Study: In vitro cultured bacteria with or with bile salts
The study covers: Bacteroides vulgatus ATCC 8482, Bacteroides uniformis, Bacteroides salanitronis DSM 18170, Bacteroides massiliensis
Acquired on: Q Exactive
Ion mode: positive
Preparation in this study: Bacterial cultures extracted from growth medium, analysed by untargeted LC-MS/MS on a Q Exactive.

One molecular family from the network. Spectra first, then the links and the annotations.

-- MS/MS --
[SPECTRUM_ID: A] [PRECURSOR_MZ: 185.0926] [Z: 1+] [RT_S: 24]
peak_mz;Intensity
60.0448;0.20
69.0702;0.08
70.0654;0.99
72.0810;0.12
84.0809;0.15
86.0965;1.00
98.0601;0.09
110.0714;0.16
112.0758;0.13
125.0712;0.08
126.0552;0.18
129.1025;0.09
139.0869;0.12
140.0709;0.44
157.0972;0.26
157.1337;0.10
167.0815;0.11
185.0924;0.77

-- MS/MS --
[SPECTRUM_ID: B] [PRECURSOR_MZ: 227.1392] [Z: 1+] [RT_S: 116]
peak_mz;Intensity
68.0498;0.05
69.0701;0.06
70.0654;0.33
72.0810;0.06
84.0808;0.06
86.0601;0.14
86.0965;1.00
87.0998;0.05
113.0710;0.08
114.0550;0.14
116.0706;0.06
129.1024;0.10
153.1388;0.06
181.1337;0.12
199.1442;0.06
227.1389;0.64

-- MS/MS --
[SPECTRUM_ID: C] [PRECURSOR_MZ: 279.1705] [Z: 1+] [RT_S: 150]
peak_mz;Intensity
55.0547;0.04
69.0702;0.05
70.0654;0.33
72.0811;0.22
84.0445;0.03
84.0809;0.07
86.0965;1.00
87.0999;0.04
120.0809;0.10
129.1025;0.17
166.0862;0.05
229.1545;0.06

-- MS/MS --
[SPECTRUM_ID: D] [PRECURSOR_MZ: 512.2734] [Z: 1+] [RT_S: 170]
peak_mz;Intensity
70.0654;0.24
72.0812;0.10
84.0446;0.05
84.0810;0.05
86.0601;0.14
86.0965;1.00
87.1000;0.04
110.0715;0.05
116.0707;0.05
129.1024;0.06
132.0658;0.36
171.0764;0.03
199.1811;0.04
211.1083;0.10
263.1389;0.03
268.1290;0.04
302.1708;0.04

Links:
B to C: +52.0313, +C4H4
C to D: +233.1030, +C8H15N3O5
A to B: +42.0466, +C3H6

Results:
C: [M+H]+ of C15H22N2O3. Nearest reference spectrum H-Leu-Phe-OH, CC(C)CC(N)C(=O)NC(Cc1ccccc1)C(=O)O; the fit is partial, so an isomer is as likely. Compound class: Carboxylic acids and derivatives.
B: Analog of Leu-Glu (CC(C)CC(N)C(=O)NC(CCC(=O)O)C(=O)O); mass difference -34.0055, -H2O2. (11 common, 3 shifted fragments) Likely C11H18N2O3, observed as [M+H]+. The formula is firmer than the structure.
D: Peaks explained: 132.0658 C5H10NO3+, 86.0965 C5H12N+. Likely formula C23H37N5O8 ([M+H]+, ion C23H38N5O8+). (p = 0.92)
A: Fragments: 157.0972 C7H13N2O2+, 140.0709 C7H10NO2+, 86.0965 C5H12N+, 70.0654 C4H8N+. The ion is C8H13N2O3+. (p = 0.98)
